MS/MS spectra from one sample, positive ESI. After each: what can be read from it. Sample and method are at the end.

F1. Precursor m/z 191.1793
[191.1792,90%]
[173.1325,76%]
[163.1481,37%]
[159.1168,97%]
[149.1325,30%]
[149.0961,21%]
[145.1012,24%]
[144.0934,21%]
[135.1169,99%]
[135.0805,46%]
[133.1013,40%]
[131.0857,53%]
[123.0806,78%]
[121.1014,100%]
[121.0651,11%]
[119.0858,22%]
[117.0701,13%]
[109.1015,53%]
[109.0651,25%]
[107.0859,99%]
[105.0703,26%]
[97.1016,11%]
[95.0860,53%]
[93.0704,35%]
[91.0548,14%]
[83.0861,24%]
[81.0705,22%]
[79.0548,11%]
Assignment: Composition C14H23+; not identified further. Retention 9.6 min.
Annotated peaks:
191.1792 precursor
163.1481 C12H19+ (C2H4 lost)
149.1325 C11H17+ (C3H6 lost)
119.0858 C9H11+ (C5H12 lost)
109.1015 C8H13+ (C6H10 lost)
107.0859 C8H11+ (C6H12 lost)
105.0703 C8H9+ (C6H14 lost)
97.1016 C7H13+ (C7H10 lost)
95.0860 C7H11+ (C7H12 lost)
93.0704 C7H9+ (C7H14 lost)
91.0548 C7H7+ (C7H16 lost)
83.0861 C6H11+ (C8H12 lost)
81.0705 C6H9+ (C8H14 lost)
79.0548 C6H7+ (C8H16 lost)

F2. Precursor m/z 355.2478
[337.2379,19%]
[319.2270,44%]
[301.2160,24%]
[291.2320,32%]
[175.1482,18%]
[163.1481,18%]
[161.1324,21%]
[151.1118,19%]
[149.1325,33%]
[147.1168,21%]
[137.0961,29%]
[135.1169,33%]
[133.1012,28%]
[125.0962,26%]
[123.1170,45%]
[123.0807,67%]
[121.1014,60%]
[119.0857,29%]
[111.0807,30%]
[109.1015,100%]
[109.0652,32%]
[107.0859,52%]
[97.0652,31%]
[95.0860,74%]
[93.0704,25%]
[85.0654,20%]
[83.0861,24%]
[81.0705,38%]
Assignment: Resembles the [M+H]+ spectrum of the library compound (CC1=C(CCC(C)CC(=O)O)C2(C)CCCC(C)(C)C2C(=O)C1, m/z 321.2424); the precursor differs by +H2O2. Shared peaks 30, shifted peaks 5. So [M+H]+ of C20H34O5. The scaffold is a hypothesis. Retention 9.7 min.
Annotated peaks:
337.2379 C20H33O4+ (H2O lost)
319.2270 C20H31O3+ (2 H2O lost)
291.2320 C19H31O2+ (CH2O2 + H2O lost)
175.1482 C13H19+ (C7H16O5 lost)
161.1324 C12H17+ (C8H18O5 lost)
151.1118 C10H15O+
149.1325 C11H17+
147.1168 C11H15+
123.1170 C9H15+
119.0857 C9H11+
109.1015 C8H13+
109.0652 C7H9O+
107.0859 C8H11+
97.0652 C6H9O+
95.0860 C7H11+
93.0704 C7H9+
83.0861 C6H11+
81.0705 C6H9+

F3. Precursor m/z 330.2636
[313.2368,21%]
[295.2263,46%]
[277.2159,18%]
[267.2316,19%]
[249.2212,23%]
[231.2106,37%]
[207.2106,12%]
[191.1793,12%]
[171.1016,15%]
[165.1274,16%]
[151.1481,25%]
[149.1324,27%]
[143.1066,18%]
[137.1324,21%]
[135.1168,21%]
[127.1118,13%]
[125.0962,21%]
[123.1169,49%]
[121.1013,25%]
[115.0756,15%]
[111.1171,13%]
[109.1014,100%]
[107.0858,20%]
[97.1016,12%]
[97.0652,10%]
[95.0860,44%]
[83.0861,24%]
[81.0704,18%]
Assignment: C18H36NO4+; most likely C18H32O4 as [M+NH4]+. No structure assigned. Retention 9.7 min.
Annotated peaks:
249.2212 C17H29O+ (CH7NO3 lost)
231.2106 C17H27+ (CH9NO4 lost)
207.2106 C15H27+ (C3H9NO4 lost)
171.1016 C9H15O3+ (C9H21NO lost)
165.1274 C11H17O+ (C7H19NO3 lost)
151.1481 C11H19+ (C7H17NO4 lost)
149.1324 C11H17+ (C7H19NO4 lost)
143.1066 C8H15O2+ (C10H21NO2 lost)
137.1324 C10H17+ (C8H19NO4 lost)
127.1118 C8H15O+
125.0962 C8H13O+
123.1169 C9H15+
115.0756 C6H11O2+
111.1171 C8H15+
109.1014 C8H13+
107.0858 C8H11+
97.1016 C7H13+
97.0652 C6H9O+
95.0860 C7H11+
83.0861 C6H11+
81.0704 C6H9+

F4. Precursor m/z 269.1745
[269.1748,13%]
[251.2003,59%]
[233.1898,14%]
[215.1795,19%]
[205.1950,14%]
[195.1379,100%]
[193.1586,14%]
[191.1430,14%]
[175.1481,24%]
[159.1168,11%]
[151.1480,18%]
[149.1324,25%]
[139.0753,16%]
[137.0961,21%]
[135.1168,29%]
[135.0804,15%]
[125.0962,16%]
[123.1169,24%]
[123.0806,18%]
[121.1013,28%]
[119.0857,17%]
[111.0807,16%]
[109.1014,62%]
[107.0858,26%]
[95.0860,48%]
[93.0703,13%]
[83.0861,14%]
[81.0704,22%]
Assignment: Composition C15H25O4+; not identified further. Retention 9.7 min.
Annotated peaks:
269.1748 precursor
195.1379 C12H19O2+ (C3H6O2 lost)
193.1586 C13H21O+ (C2H4O3 lost)
191.1430 C13H19O+ (C2H6O3 lost)
175.1481 C13H19+ (C2H6O4 lost)
159.1168 C12H15+ (C3H10O4 lost)
151.1480 C11H19+ (C4H6O4 lost)
149.1324 C11H17+ (C4H8O4 lost)
139.0753 C8H11O2+ (C7H14O2 lost)
125.0962 C8H13O+ (C7H12O3 lost)
123.1169 C9H15+ (C6H10O4 lost)
119.0857 C9H11+ (C6H14O4 lost)
111.0807 C7H11O+ (C8H14O3 lost)
109.1014 C8H13+ (C7H12O4 lost)
107.0858 C8H11+ (C7H14O4 lost)
95.0860 C7H11+ (C8H14O4 lost)
93.0703 C7H9+ (C8H16O4 lost)
83.0861 C6H11+ (C9H14O4 lost)
81.0704 C6H9+ (C9H16O4 lost)

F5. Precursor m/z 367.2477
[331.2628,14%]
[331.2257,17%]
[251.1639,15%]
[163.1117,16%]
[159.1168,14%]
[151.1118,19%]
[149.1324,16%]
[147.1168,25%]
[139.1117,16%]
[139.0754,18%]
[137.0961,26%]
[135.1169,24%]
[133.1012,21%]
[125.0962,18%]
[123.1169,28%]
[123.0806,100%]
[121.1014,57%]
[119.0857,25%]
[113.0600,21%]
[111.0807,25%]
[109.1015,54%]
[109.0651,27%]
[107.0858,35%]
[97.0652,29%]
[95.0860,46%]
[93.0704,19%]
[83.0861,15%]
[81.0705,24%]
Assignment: Level 3: related to the [M+H]+ ion of a known compound, CC1=C(CCC(C)CC(=O)O)C2(C)CCCC(C)(C)C2C(=O)C1, with +CH2O2 (+46.0055 Da). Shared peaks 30, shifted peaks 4. Ion C21H35O5+, neutral C21H34O5. The link is tentative. Retention 9.8 min.
Annotated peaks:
163.1117 C11H15O+
159.1168 C12H15+
151.1118 C10H15O+
149.1324 C11H17+
147.1168 C11H15+
139.1117 C9H15O+
139.0754 C8H11O2+
123.1169 C9H15+
119.0857 C9H11+
109.1015 C8H13+
109.0651 C7H9O+
107.0858 C8H11+
97.0652 C6H9O+
95.0860 C7H11+
93.0704 C7H9+
83.0861 C6H11+
81.0705 C6H9+

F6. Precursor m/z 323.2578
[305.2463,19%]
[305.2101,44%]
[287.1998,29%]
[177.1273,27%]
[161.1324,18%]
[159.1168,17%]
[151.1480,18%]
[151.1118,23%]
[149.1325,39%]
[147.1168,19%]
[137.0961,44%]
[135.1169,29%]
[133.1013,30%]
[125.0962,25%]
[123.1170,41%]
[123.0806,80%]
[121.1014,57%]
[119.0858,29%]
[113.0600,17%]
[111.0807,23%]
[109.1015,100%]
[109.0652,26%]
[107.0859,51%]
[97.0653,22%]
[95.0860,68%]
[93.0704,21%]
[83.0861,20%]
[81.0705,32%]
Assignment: Composition C20H35O3+; not identified further. Retention 9.8 min.
Annotated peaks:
177.1273 C12H17O+ (C8H18O2 lost)
161.1324 C12H17+ (C8H18O3 lost)
159.1168 C12H15+ (C8H20O3 lost)
151.1480 C11H19+ (C9H16O3 lost)
151.1118 C10H15O+ (C10H20O2 lost)
149.1325 C11H17+ (C9H18O3 lost)
147.1168 C11H15+ (C9H20O3 lost)
125.0962 C8H13O+ (C12H22O2 lost)
123.1170 C9H15+
119.0858 C9H11+
113.0600 C6H9O2+
111.0807 C7H11O+
109.1015 C8H13+
109.0652 C7H9O+
107.0859 C8H11+
97.0653 C6H9O+
95.0860 C7H11+
93.0704 C7H9+
83.0861 C6H11+
81.0705 C6H9+

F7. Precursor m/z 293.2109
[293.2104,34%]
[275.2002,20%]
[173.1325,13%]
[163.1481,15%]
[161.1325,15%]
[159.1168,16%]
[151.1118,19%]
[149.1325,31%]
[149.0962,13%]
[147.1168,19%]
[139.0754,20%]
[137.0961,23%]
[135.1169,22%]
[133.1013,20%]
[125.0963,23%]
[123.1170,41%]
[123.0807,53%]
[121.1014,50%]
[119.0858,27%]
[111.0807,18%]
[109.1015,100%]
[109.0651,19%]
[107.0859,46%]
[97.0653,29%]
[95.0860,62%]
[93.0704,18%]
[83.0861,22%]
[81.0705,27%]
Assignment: Composition C18H29O3+; not identified further. Retention 9.8 min.
Annotated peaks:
293.2104 precursor
173.1325 C13H17+ (C5H12O3 lost)
163.1481 C12H19+ (C6H10O3 lost)
161.1325 C12H17+ (C6H12O3 lost)
159.1168 C12H15+ (C6H14O3 lost)
151.1118 C10H15O+ (C8H14O2 lost)
149.1325 C11H17+ (C7H12O3 lost)
147.1168 C11H15+ (C7H14O3 lost)
139.0754 C8H11O2+ (C10H18O lost)
125.0963 C8H13O+ (C10H16O2 lost)
123.1170 C9H15+ (C9H14O3 lost)
119.0858 C9H11+ (C9H18O3 lost)
111.0807 C7H11O+ (C11H18O2 lost)
109.1015 C8H13+ (C10H16O3 lost)
109.0651 C7H9O+ (C11H20O2 lost)
107.0859 C8H11+ (C10H18O3 lost)
97.0653 C6H9O+ (C12H20O2 lost)
95.0860 C7H11+ (C11H18O3 lost)
93.0704 C7H9+
83.0861 C6H11+
81.0705 C6H9+

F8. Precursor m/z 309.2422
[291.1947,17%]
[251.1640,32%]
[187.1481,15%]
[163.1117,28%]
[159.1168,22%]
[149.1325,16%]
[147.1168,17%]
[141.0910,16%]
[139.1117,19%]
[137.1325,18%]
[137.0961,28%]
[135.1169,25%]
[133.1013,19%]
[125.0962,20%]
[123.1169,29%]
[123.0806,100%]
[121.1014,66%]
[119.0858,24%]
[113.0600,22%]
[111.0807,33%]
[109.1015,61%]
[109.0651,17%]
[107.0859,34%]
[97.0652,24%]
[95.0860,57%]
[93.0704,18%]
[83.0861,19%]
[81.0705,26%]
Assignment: Composition C19H33O3+; not identified further. Retention 9.8 min.
Annotated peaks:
251.1640 C15H23O3+ (C4H10 lost)
163.1117 C11H15O+ (C8H18O2 lost)
159.1168 C12H15+ (C7H18O3 lost)
149.1325 C11H17+ (C8H16O3 lost)
147.1168 C11H15+ (C8H18O3 lost)
141.0910 C8H13O2+ (C11H20O lost)
139.1117 C9H15O+ (C10H18O2 lost)
137.1325 C10H17+ (C9H16O3 lost)
125.0962 C8H13O+ (C11H20O2 lost)
123.1169 C9H15+ (C10H18O3 lost)
119.0858 C9H11+ (C10H22O3 lost)
113.0600 C6H9O2+ (C13H24O lost)
111.0807 C7H11O+ (C12H22O2 lost)
109.1015 C8H13+
109.0651 C7H9O+
107.0859 C8H11+
97.0652 C6H9O+
95.0860 C7H11+
93.0704 C7H9+
83.0861 C6H11+
81.0705 C6H9+

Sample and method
Source given for the study: environmental samples
MS platform: Q Exactive
Method: positive mode
Material: seawater dissolved organic matter
Extract: PPL solid-phase extraction
Project: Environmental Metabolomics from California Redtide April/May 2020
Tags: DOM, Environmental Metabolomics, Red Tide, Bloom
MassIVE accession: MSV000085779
